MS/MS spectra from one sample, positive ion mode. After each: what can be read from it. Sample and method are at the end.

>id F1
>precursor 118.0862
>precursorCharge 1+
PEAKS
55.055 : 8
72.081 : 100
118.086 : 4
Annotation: Ion formula C5H12NO2+; adduct and structure open. Likely class: Carboxylic acids and derivatives. Confidence 1.00. Eluted at 6.6 min. CE 40.
Peak formulas, by exact mass: 118.086 C5H12NO2+ precursor; 72.081 C4H10N+ (CH2O2 lost); 55.055 C4H7+ (CH5NO2 lost)

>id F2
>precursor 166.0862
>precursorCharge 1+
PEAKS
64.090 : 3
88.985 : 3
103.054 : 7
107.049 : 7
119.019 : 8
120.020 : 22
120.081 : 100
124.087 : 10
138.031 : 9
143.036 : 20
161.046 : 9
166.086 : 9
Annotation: Ion formula C9H12NO2+; adduct and structure open. Confidence 1.00. Eluted at 6.7 min. CE 40.
Ranked candidates: Cinnamic acid, O=C(O)C=Cc1ccccc1 as [M+NH4]+ 30%; Phenylalanine, NC(Cc1ccccc1)C(=O)O as [M+H]+ 11%; something else 59%
Peak formulas, by exact mass: 166.086 C9H12NO2+ precursor; 120.081 C8H10N+ (CH2O2 lost); 120.020 C7H4O2+•; 107.049 C7H7O+ (C2H5NO lost); 103.054 C8H7+ (CH5NO2 lost)

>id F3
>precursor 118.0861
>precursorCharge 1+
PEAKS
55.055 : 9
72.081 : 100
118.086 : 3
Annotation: Ion formula C5H12NO2+; adduct and structure open. Likely class: Carboxylic acids and derivatives. Confidence 1.00. Eluted at 6.8 min. CE 40.
Peak formulas, by exact mass: 118.086 C5H12NO2+ precursor; 72.081 C4H10N+ (CH2O2 lost); 55.055 C4H7+ (CH5NO2 lost)

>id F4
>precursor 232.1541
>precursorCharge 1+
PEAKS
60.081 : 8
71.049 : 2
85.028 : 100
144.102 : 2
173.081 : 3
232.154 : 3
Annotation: Lipid CAR 4:0 (C11H22NO4, [M]+), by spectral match. Branching and the place of the chain on the backbone are not determined. Belongs to acylcarnitine. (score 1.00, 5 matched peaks). Eluted at 6.9 min. CE 40.
Peak formulas, by exact mass: 232.154 C11H22NO4+ precursor; 173.081 C8H13O4+ (C3H9N lost); 144.102 C7H14NO2+ (C4H8O2 lost); 85.028 C4H5O2+ (C7H17NO2 lost); 71.049 C4H7O+ (C7H15NO3 lost); 60.081 C3H10N+ (C8H12O4 lost)

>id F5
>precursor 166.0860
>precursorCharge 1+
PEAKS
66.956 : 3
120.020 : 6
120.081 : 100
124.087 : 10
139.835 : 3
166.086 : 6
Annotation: C9H12NO2+; most likely C9H11NO2 as [M+H]+. No structure assigned. Confidence 0.94. Eluted at 6.9 min. CE 40.
Ranked candidates for C9H11NO2 [M+H]+: Phenylalanine, NC(Cc1ccccc1)C(=O)O 27%; something else 73%
Peak formulas, by exact mass: 166.086 C9H12NO2+ precursor; 120.081 C8H10N+ (CH2O2 lost)

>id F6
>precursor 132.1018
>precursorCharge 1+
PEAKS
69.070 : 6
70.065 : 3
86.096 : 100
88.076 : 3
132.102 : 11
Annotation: Ion formula C6H14NO2+; adduct and structure open. Likely class: Carboxylic acids and derivatives. Confidence 1.00. Eluted at 7.0 min. CE 40.
Peak formulas, by exact mass: 132.102 C6H14NO2+ precursor; 86.096 C5H12N+ (CH2O2 lost); 69.070 C5H9+ (CH5NO2 lost)

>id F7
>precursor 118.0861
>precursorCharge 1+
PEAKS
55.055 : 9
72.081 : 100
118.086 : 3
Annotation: Ion formula C5H12NO2+; adduct and structure open. Likely class: Carboxylic acids and derivatives. Confidence 1.00. Eluted at 7.0 min. CE 40.
Peak formulas, by exact mass: 118.086 C5H12NO2+ precursor; 72.081 C4H10N+ (CH2O2 lost); 55.055 C4H7+ (CH5NO2 lost)

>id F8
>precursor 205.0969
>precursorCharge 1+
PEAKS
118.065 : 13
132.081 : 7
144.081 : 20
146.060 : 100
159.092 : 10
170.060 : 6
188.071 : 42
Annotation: [M+H]+, C11H12N2O2, NC(Cc1c[nH]c2ccccc12)C(=O)O, Tryptophan [level 2]. Class: Indoles and derivatives. Eluted at 7.0 min. CE 40.
Peak formulas, by exact mass: 188.071 C11H10NO2+ (NH3 lost); 170.060 C11H8NO+ (H2O + NH3 lost); 159.092 C10H11N2+ tryptophan immonium; 146.060 C9H8NO+ (C2H5NO lost); 144.081 C10H10N+ (CH3NO2 lost); 132.081 C9H10N+ (C2H3NO2 lost); 118.065 C8H8N+ (C3H5NO2 lost)

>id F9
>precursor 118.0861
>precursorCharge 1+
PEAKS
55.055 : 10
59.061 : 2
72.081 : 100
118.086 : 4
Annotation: Ion formula C5H12NO2+; adduct and structure open. Likely class: Carboxylic acids and derivatives. Confidence 1.00. Eluted at 7.2 min. CE 40.
Peak formulas, by exact mass: 118.086 C5H12NO2+ precursor; 72.081 C4H10N+ (CH2O2 lost); 55.055 C4H7+ (CH5NO2 lost)

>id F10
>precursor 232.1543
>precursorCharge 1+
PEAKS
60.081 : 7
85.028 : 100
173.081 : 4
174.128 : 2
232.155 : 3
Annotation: Fragments are those of a acylcarnitine. Mass fits CAR 4:0, C11H21NO4, as [M+H]+. Eluted at 7.3 min. CE 40.
Peak formulas, by exact mass: 232.155 C11H22NO4+ precursor; 85.028 C4H5O2+ (C7H17NO2 lost); 60.081 C3H10N+ (C8H12O4 lost)

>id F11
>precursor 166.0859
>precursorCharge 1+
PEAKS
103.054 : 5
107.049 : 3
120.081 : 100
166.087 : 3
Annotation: Best structure, with high confidence: Phenylalanine, NC(Cc1ccccc1)C(=O)O (C9H11NO2, [M+H]+). Likely class: Carboxylic acids and derivatives. Confidence 0.94. Eluted at 7.3 min. CE 40.
Ranked candidates for C9H11NO2 [M+H]+: Phenylalanine, NC(Cc1ccccc1)C(=O)O 94%; something else 6%
Peak formulas, by exact mass: 166.087 C9H12NO2+ precursor; 120.081 C8H10N+ phenylalanine immonium; 103.054 C8H7+ (CH5NO2 lost)

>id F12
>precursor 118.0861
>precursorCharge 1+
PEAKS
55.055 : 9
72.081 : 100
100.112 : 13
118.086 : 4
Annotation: Ion formula C5H12NO2+; adduct and structure open. Likely class: Carboxylic acids and derivatives. Confidence 1.00. Eluted at 7.4 min. CE 40.
Peak formulas, by exact mass: 118.086 C5H12NO2+ precursor; 72.081 C4H10N+ (CH2O2 lost); 55.055 C4H7+ (CH5NO2 lost)

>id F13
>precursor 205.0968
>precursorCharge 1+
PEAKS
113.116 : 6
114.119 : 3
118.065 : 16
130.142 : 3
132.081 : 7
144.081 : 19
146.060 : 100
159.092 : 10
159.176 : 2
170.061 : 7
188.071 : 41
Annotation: [M+H]+, C11H12N2O2, NC(Cc1c[nH]c2ccccc12)C(=O)O, Tryptophan [level 2]. Class: Organoheterocyclic compounds / Indoles and derivatives. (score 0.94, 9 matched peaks). Eluted at 7.4 min. CE 40.
Peak formulas, by exact mass: 188.071 C11H10NO2+ (NH3 lost); 170.061 C11H8NO+ (H2O + NH3 lost); 159.092 C10H11N2+ tryptophan immonium; 146.060 C9H8NO+ (C2H5NO lost); 144.081 C10H10N+ (CH3NO2 lost); 132.081 C9H10N+ (C2H3NO2 lost); 118.065 C8H8N+ (C3H5NO2 lost)

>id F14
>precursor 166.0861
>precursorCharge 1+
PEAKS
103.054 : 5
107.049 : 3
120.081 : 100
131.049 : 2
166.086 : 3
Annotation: Best structure, with high confidence: Phenylalanine, NC(Cc1ccccc1)C(=O)O (C9H11NO2, [M+H]+). Likely class: Carboxylic acids and derivatives. Confidence 0.94. Eluted at 7.5 min. CE 40.
Ranked candidates for C9H11NO2 [M+H]+: Phenylalanine, NC(Cc1ccccc1)C(=O)O 94%; something else 6%
Peak formulas, by exact mass: 166.086 C9H12NO2+ precursor; 120.081 C8H10N+ phenylalanine immonium; 103.054 C8H7+ (CH5NO2 lost)

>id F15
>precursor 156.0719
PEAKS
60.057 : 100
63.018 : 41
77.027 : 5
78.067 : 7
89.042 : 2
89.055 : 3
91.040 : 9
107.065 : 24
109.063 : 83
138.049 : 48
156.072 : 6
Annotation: Unknown. Eluted at 7.5 min. CE 40.

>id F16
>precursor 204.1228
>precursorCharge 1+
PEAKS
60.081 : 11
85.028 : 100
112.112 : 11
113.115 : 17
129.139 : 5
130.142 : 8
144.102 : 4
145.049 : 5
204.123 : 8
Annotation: Ion formula C9H18NO4+; adduct and structure open. Confidence 1.00. Eluted at 7.6 min. CE 40.
Peak formulas, by exact mass: 204.123 C9H18NO4+ precursor; 145.049 C6H9O4+ (C3H9N lost); 112.112 C7H14N+ (C2H4O4 lost); 85.028 C4H5O2+ (C5H13NO2 lost); 60.081 C3H10N+ (C6H8O4 lost)

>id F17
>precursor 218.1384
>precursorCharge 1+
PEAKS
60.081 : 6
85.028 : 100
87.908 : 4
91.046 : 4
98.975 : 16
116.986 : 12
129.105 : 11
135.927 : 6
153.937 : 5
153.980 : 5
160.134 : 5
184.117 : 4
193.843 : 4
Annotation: Ion formula C10H20NO4+; adduct and structure open. Confidence 0.99. Eluted at 7.6 min. CE 40.
Peak formulas, by exact mass: 160.134 C8H18NO2+ (C2H2O2 lost); 85.028 C4H5O2+ (C6H15NO2 lost); 60.081 C3H10N+ (C7H10O4 lost)

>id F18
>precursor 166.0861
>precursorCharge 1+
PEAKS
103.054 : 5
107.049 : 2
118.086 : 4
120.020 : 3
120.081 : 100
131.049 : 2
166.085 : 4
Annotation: Best structure, with high confidence: Phenylalanine, NC(Cc1ccccc1)C(=O)O (C9H11NO2, [M+H]+). Likely class: Carboxylic acids and derivatives. Confidence 0.93. Eluted at 7.7 min. CE 40.
Ranked candidates for C9H11NO2 [M+H]+: Phenylalanine, NC(Cc1ccccc1)C(=O)O 93%; something else 7%
Peak formulas, by exact mass: 166.085 C9H12NO2+ precursor; 120.081 C8H10N+ phenylalanine immonium; 103.054 C8H7+ (CH5NO2 lost)

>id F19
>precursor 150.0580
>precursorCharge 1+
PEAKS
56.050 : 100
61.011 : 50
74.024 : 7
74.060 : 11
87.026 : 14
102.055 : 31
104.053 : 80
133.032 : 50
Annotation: [M+H]+ of Methionine (C5H11NO2S); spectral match. CSCCC(N)C(=O)O No standard was run, so an isomer is possible. Class: Organic acids and derivatives / Carboxylic acids and derivatives. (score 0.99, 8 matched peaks). Eluted at 7.7 min. CE 40.
Peak formulas, by exact mass: 133.032 C5H9O2S+ (NH3 lost); 104.053 C4H10NS+ (CH2O2 lost); 102.055 C4H8NO2+ (CH4S lost); 87.026 C4H7S+ (CH5NO2 lost); 74.060 C3H8NO+ (C2H4OS lost); 74.024 C2H4NO2+ (C3H8S lost); 61.011 C2H5S+ (C3H7NO2 lost); 56.050 C3H6N+ (C2H6O2S lost)

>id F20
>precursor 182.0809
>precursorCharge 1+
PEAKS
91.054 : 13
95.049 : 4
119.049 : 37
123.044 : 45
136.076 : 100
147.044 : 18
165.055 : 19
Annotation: [M+H]+, C9H11NO3, NC(Cc1ccc(O)cc1)C(=O)O, Tyrosine [level 2] A positional isomer or stereoisomer could give the same spectrum. Belongs to Organic acids and derivatives / Carboxylic acids and derivatives. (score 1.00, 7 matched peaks). Eluted at 7.9 min. CE 40.
Peak formulas, by exact mass: 165.055 C9H9O3+ (NH3 lost); 147.044 C9H7O2+ (H2O + NH3 lost); 136.076 C8H10NO+ (CH2O2 lost); 123.044 C7H7O2+ (C2H5NO lost); 119.049 C8H7O+ (CH5NO2 lost); 95.049 C6H7O+ (C3H5NO2 lost); 91.054 C7H7+ (C2H5NO3 lost)

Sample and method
Organism or sample type: Mus musculus
Acquired on: Thermo Q Exactive Orbitrap
Treatment: vehicle (saline, oral gavage)
Time: 2 hours after treatment
Material: tumor interstitial fluid (pancreatic ductal adenocarcinoma)
Sample: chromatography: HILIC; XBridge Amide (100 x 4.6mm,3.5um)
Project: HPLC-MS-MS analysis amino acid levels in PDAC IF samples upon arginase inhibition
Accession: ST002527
